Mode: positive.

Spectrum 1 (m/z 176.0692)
89.0378|3 C7H5+ / 95.0485|1 C6H7O+ / 103.0535|4 C8H7+ / 105.0443|2 / 107.0479|1 / 117.0329|4 C8H5O+ / 120.0792|4 / 130.0636|19 C9H8N+ / 131.0489|1 C9H7O+ / 131.0703|5 / 133.0511|10 C8H7NO+• / 134.0567|2 / 135.0430|7 / 146.0594|1 / 147.0671|6 C9H9NO+• / 148.0742|25 C9H10NO+ / 149.0763|2 / 158.0596|2 C10H8NO+ / 160.0378|1 C9H6NO2+ / 161.0464|2 / 176.0689|100 C10H10NO2+ (precursor)
What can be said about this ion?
Composition C10H10NO2+; not identified further. Observed at 39 s.

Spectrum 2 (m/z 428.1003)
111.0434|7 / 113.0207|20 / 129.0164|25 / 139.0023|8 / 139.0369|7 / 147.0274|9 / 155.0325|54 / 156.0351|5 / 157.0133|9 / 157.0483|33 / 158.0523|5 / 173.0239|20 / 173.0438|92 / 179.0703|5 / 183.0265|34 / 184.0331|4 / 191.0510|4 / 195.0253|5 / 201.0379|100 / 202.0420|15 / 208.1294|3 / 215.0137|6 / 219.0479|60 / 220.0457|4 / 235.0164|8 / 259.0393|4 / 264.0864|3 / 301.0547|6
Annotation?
No confident match or formula. Observed at 41 s.

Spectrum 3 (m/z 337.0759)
68.9983|6 / 81.0335|6 C5H5O+ / 84.0443|12 / 85.0285|8 C4H5O2+ / 97.0268|73 / 99.0448|12 / 109.0259|5 / 111.0067|37 C5H3O3+ / 111.0427|6 C6H7O2+ / 115.0380|5 C5H7O3+ / 116.0698|8 / 127.0378|28 C6H7O3+ / 129.0176|100 C5H5O4+ / 130.0191|5 / 137.0586|27 C8H9O2+ / 138.0631|12 / 139.0014|75 / 140.0008|8 / 145.0480|7 C6H9O4+ / 147.0267|15 / 157.0130|38 C6H5O5+ / 158.0797|11 / 176.0719|7 / 185.0432|7 C8H9O5+ / 249.0863|5 / 335.1526|7
Which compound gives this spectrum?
Composition C12H17O11+; not identified further. Observed at 42 s.

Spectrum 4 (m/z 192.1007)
132.0793|3 / 147.0653|4 / 148.0743|27 C9H10NO+ / 149.0817|40 / 176.0705|4 C10H10NO2+ / 177.0769|100 C10H11NO2+• / 178.0803|10 / 192.1001|39 C11H14NO2+ (precursor)
What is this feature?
Composition C11H14NO2+; not identified further. Observed at 45 s.

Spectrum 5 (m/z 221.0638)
68.9974|40 C3HO2+ / 87.0068|25 C3H3O3+ / 105.0160|6 / 111.0065|71 C5H3O3+ / 115.0382|57 C5H7O3+ / 129.0170|100 C5H5O4+ / 130.0207|5 / 133.0484|81 C5H9O4+ / 134.0546|4 / 139.0007|57 / 157.0143|9 / 157.0480|95 C7H9O4+ / 158.0522|4 / 174.0539|5 / 192.0650|3 / 202.0843|5
What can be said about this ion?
Ion C8H13O7+, likely [M+H]+ of C8H12O7; structure open. Observed at 47 s.
Chance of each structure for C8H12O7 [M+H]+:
  2-(2-ethoxy-2-oxoethyl)-2-hydroxybutanedioic acid, CCOC(=O)CC(O)(CC(=O)O)C(=O)O, p=0.40
  Citronensauredimethylester, COC(=O)CC(O)(CC(=O)OC)C(=O)O, p=0.04
  3-ethoxycarbonyl-3-hydroxypentanedioic acid, CCOC(=O)C(O)(CC(=O)O)CC(=O)O, p=0.03
  something else, p=0.53

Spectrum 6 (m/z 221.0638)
68.9972|20 C3HO2+ / 87.0070|8 C3H3O3+ / 111.0065|80 C5H3O3+ / 112.0103|4 / 115.0378|15 C5H7O3+ / 129.0168|43 C5H5O4+ / 133.0480|22 C5H9O4+ / 139.0012|100 / 140.0038|4 / 157.0123|9 C6H5O5+ / 157.0482|29 C7H9O4+
Identity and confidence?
Ion C8H13O7+, likely [M+H]+ of C8H12O7; structure open. Class: Carboxylic acids and derivatives. Observed at 48 s.
Chance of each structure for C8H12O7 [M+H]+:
  2-(2-ethoxy-2-oxoethyl)-2-hydroxybutanedioic acid, CCOC(=O)CC(O)(CC(=O)O)C(=O)O, p=0.40
  Citronensauredimethylester, COC(=O)CC(O)(CC(=O)OC)C(=O)O, p=0.04
  3-ethoxycarbonyl-3-hydroxypentanedioic acid, CCOC(=O)C(O)(CC(=O)O)CC(=O)O, p=0.03
  something else, p=0.53

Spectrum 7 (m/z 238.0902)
68.9971|5 C3HO2+ / 87.0070|3 / 111.0065|39 C5H3O3+ / 115.0378|16 C5H7O3+ / 129.0168|38 C5H5O4+ / 133.0481|22 C5H9O4+ / 139.0012|100 / 140.0048|5 / 157.0119|18 C6H5O5+ / 157.0483|53 C7H9O4+ / 158.0516|3 / 185.0431|5 C8H9O5+
Best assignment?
Ion C8H16NO7+, likely [M+NH4]+ of C8H12O7; structure open. Class: Carboxylic acids and derivatives. Observed at 49 s.
Chance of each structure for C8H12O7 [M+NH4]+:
  2-(2-ethoxy-2-oxoethyl)-2-hydroxybutanedioic acid, CCOC(=O)CC(O)(CC(=O)O)C(=O)O, p=0.24
  3-ethoxycarbonyl-3-hydroxypentanedioic acid, CCOC(=O)C(O)(CC(=O)O)CC(=O)O, p=0.06
  something else, p=0.70

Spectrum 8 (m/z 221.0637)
68.9972|17 C3HO2+ / 87.0071|5 C3H3O3+ / 111.0066|83 C5H3O3+ / 112.0101|3 / 115.0379|6 C5H7O3+ / 129.0170|25 C5H5O4+ / 133.0481|9 C5H9O4+ / 139.0011|100 / 140.0049|5 / 157.0117|9 C6H5O5+ / 157.0484|12 C7H9O4+
Identity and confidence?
Ion C8H13O7+, likely [M+H]+ of C8H12O7; structure open. Class: Carboxylic acids and derivatives. Observed at 52 s.
Chance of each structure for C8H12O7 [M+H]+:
  2-(2-ethoxy-2-oxoethyl)-2-hydroxybutanedioic acid, CCOC(=O)CC(O)(CC(=O)O)C(=O)O, p=0.40
  Citronensauredimethylester, COC(=O)CC(O)(CC(=O)OC)C(=O)O, p=0.04
  3-ethoxycarbonyl-3-hydroxypentanedioic acid, CCOC(=O)C(O)(CC(=O)O)CC(=O)O, p=0.03
  something else, p=0.53

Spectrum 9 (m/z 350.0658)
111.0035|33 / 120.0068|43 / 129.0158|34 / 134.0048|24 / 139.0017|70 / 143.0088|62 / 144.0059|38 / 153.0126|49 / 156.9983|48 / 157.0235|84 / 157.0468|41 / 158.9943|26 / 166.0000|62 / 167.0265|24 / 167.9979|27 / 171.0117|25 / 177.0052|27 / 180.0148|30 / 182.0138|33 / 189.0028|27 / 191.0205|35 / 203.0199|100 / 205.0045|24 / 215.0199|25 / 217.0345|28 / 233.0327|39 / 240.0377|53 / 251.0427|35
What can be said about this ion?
Not annotated. Observed at 53 s.

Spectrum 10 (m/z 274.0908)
84.0444|29 C4H6NO+ / 97.0277|97 C5H5O2+ / 98.0308|6 / 107.0483|5 C7H7O+ / 109.0288|11 C6H5O2+ / 111.0072|13 C5H3O3+ / 111.0427|8 C6H7O2+ / 112.0740|5 / 114.0539|36 C5H8NO2+ / 126.0541|7 C6H8NO2+ / 127.0375|7 C6H7O3+ / 130.0491|100 C5H8NO3+ / 137.0569|6 / 139.0012|24 / 142.0489|23 C6H8NO3+ / 147.0415|7 / 154.0481|16 / 162.0552|7 / 164.0697|53 C9H10NO2+ / 165.0733|6 / 182.0807|7 C9H12NO3+ / 192.0637|35 C10H10NO3+ / 193.0669|5 / 210.0704|7 / 238.0676|21 / 256.0782|5 / 258.0756|6 / 272.0923|6
Identity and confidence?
Ion C11H16NO7+, likely [M+H]+ of C11H15NO7; structure open. Observed at 56 s.
Chance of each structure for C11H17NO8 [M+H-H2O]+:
  O=C(O)C1CCC(=O)N1CC1(O)OCC(O)C(O)C1O, p=0.08
  N-Fructosyl pyroglutamate, O=C(O)C1CCC(=O)N1CC1(O)OC(CO)C(O)C1O, p=0.07
  something else, p=0.85

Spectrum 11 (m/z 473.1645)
119.0710|8 / 120.0783|7 / 135.0658|10 C6H7N4+ / 240.0996|11 / 254.1145|16 / 269.1272|56 C16H17N2O2+ / 270.1093|18 / 279.1108|7 C17H15N2O2+ / 298.1025|12 C12H16N3O6+ / 309.1211|10 C18H17N2O3+ / 311.1366|7 C18H19N2O3+ / 315.1324|72 C17H19N2O4+ / 316.1388|20 / 325.1179|13 C18H17N2O4+ / 327.1325|8 C18H19N2O4+ / 337.1188|13 / 341.1179|9 / 353.1077|15 C14H17N4O7+ / 354.1163|7 C16H20NO8+ / 382.1390|20 C20H20N3O5+ / 383.1229|100 C20H19N2O6+ / 384.1215|16 C22H16N4O3+• / 400.1487|7 C20H22N3O6+ / 410.1332|7 C21H20N3O6+ / 411.1098|12 / 428.1432|68 C21H22N3O7+ / 429.1439|12 / 473.1656|12 C22H25N4O8+ (precursor)
Best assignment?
Ion C22H25N4O8+, likely [M+H]+ of C22H24N4O8; structure open. Class: Carboxylic acids and derivatives. Observed at 88 s.
Chance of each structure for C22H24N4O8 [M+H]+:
  NC(=O)C(O)C1NC(=O)C(N)Cc2ccc(O)c(c2)Oc2cccc(c2)CC(C(=O)O)NC1=O, p=0.30
  NC(=O)C(O)C1N=C(O)C(N)Cc2ccc(O)c(c2)Oc2ccc(cc2)CC(C(=O)O)N=C1O, p=0.12
  something else, p=0.58

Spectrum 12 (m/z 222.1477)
103.0544|17 C8H7+ / 104.0543|3 / 105.0699|9 C8H9+ / 115.0531|6 C9H7+ / 116.0607|4 / 117.0691|18 C9H9+ / 121.0643|5 C8H9O+ / 123.0431|5 C7H7O2+ / 131.0476|62 / 131.0838|4 / 132.0522|8 / 137.0593|27 C8H9O2+ / 144.0580|4 / 145.0643|34 C10H9O+ / 146.0693|4 / 149.0588|100 C9H9O2+ / 150.0645|4 / 161.0569|7 / 162.0668|8 / 163.0738|27 C10H11O2+ / 176.0822|5 / 204.0447|4 / 205.1215|24 C13H17O2+
Which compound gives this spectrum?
Composition C13H20NO2+; not identified further. Class: Tetrahydroisoquinolines. Observed at 109 s.

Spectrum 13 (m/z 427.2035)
127.0407|3 / 145.0263|16 / 149.0583|4 C9H9O2+ / 165.0926|5 / 177.0540|100 C10H9O3+ / 178.0573|14 / 187.1163|3 / 193.0944|4 / 203.1084|3 / 216.1218|3 / 217.1201|4 / 222.1464|6 / 247.1292|4 / 248.1289|9 / 265.1422|11 C15H21O4+ / 343.1643|14 C19H23N2O4+ / 373.1741|4
Best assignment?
Ion C20H31N2O8+, likely [M+H]+ of C20H30N2O8; structure open. Class: Cinnamic acids and derivatives. Observed at 113 s.
Chance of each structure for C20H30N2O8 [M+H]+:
  COc1cc(C=CC(=O)NCCCCNCC(=O)C(O)C(O)C(O)CO)ccc1O (in silico), p=0.21
  something else, p=0.79

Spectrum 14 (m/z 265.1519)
89.0373|4 C7H5+ / 117.0332|18 C8H5O+ / 145.0271|89 C9H5O2+ / 146.0300|6 / 149.0210|13 / 149.0585|18 C9H9O2+ (*C=Cc1ccc(O)c(OC)c1) / 175.0366|5 / 175.1073|4 / 177.0532|100 C10H9O3+ feruloyl acylium / 178.0577|11
Identity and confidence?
Best structure, with high confidence: Feruloylputrescine, COc1cc(C=CC(=O)NCCCCN)ccc1O (C14H20N2O3, [M+H]+). Class: Cinnamic acids and derivatives. Observed at 119 s.
Chance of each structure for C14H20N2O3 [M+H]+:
  Feruloylputrescine, COc1cc(C=CC(=O)NCCCCN)ccc1O, p=0.95
  something else, p=0.05

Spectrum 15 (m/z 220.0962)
91.0543|6 C7H7+ / 103.0528|4 C8H7+ / 105.0699|10 C8H9+ / 119.0462|5 / 135.0438|31 / 137.0586|32 C8H9O2+ / 157.0649|7 C11H9O+ / 160.0511|5 C10H8O2+• / 161.0603|8 / 162.0622|6 / 163.0623|5 C9H9NO2+• / 175.0709|5 / 218.0766|11 / 220.0962|100 C12H14NO3+ (precursor)
Identity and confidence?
Composition C12H14NO3+; not identified further. Observed at 123 s.

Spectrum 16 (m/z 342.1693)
72.0809|5 C4H10N+ / 85.0285|4 C4H5O2+ / 91.0543|3 C7H7+ / 109.0628|3 / 117.0896|12 C6H13O2+ / 119.0500|4 / 127.0739|3 C7H11O2+ / 147.0441|31 C9H7O2+ / 165.0535|6 C9H9O3+ / 209.0632|5 / 211.0732|5 / 212.0808|4 / 213.0925|3 / 233.0585|3 / 237.0908|11 C16H13O2+ / 241.0847|4 C15H13O3+ / 243.0981|13 / 254.0941|4 C19H12N+ / 265.0842|19 C17H13O3+ / 266.0904|10 / 269.0836|4 / 271.0941|15 C16H15O4+ / 272.0995|3 / 282.0887|8 C17H14O4+• / 283.0903|4 / 297.1080|10 / 298.1104|7 / 342.1681|100 C20H24NO4+ (precursor)
Annotation?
Composition C20H24NO4+; not identified further. Observed at 125 s.
Chance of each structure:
  COC1=CC23CC[N+](C)(C)C(Cc4ccc(OC)c(O)c42)C3=CC1=O as [M]+, p=0.38
  Magnoflorine, COc1cc2c3c(c1[O-])-c1c(ccc(OC)c1O)CC3[N+](C)(C)CC2 as [M]+, p=0.04
  something else, p=0.58

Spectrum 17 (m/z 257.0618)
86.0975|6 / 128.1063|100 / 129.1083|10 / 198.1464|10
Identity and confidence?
Unassigned. Observed at 155 s.

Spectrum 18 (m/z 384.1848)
85.0291|9 / 97.0283|15 C5H5O2+ / 99.0426|19 C5H7O2+ / 103.0385|56 C4H7O3+ / 109.0284|14 C6H5O2+ / 127.0386|100 C6H7O3+ / 145.0480|53 C6H9O4+ / 147.0417|7 / 163.0590|9 C6H11O5+ / 187.0562|5 / 205.0716|8 / 257.0667|5
Best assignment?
Ion C15H30NO10+, likely [M+NH4]+ of C15H26O10; structure open. Class: Saccharolipids. Observed at 157 s.
Chance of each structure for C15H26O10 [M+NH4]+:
  CC(C)OC1OC(COC(=O)CC(C)(O)CC(=O)O)C(O)C(O)C1O, p=0.22
  CC(C)OC1OC(CO)C(OC(=O)CC(C)(O)CC(=O)O)C(O)C1O, p=0.13
  something else, p=0.65

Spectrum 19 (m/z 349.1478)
69.0349|6 / 81.0335|12 C5H5O+ / 83.0504|5 / 85.0281|24 C4H5O2+ / 99.0434|31 C5H7O2+ / 101.0221|3 / 103.0378|38 C4H7O3+ / 104.0411|4 / 109.0277|27 C6H5O2+ / 127.0381|100 C6H7O3+ / 128.0402|8 / 136.0389|4 / 145.0477|10 / 187.0599|8 C8H11O5+ / 253.0683|3
What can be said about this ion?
Composition C15H25O9+; not identified further. Observed at 158 s.
Chance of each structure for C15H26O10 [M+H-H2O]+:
  CC(C)OC1OC(COC(=O)CC(C)(O)CC(=O)O)C(O)C(O)C1O, p=0.30
  CC(C)OC1OC(CO)C(OC(=O)CC(C)(O)CC(=O)O)C(O)C1O, p=0.07
  something else, p=0.63

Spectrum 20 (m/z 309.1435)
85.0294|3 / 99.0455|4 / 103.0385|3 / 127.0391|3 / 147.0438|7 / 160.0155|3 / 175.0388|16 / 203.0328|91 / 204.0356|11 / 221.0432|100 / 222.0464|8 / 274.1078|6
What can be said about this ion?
Unknown. Observed at 165 s.

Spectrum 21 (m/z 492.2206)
137.0583|7 C8H9O2+ / 143.0453|3 / 175.0747|17 C11H11O2+ / 181.0484|3 / 192.1013|100 C11H14NO2+ / 193.1058|20 / 236.1168|5 / 243.0484|4 / 256.1363|4 / 287.1223|4 / 289.0511|7 / 299.1256|15 C18H19O4+ / 300.1271|3 / 317.0818|9 / 330.1694|50 C19H24NO4+ / 331.1722|13 / 355.0977|5 / 401.1053|11 / 445.0903|10 / 492.2215|48 C25H34NO9+ (precursor)
Which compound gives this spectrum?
Ion C25H34NO9+, likely [M+H]+ of C25H33NO9; structure open. Class: Isoquinolines and derivatives. Observed at 171 s.

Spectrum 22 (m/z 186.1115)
84.0812|4 C5H10N+ / 112.0747|41 C6H10NO+ / 112.1110|8 C7H14N+ / 140.1066|76 C8H14NO+ / 168.1010|100 C9H14NO2+ / 169.1053|7
What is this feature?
Ion C9H16NO3+, likely [M+H]+ of C9H15NO3; structure open. Observed at 176 s.
Chance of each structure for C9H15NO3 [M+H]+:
  4-oxo-4-piperidin-1-ylbutanoic acid, O=C(O)CCC(=O)N1CCCCC1, p=0.35
  something else, p=0.65

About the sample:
Source given for the study: food metagenome
Instrument: maXis
Preparation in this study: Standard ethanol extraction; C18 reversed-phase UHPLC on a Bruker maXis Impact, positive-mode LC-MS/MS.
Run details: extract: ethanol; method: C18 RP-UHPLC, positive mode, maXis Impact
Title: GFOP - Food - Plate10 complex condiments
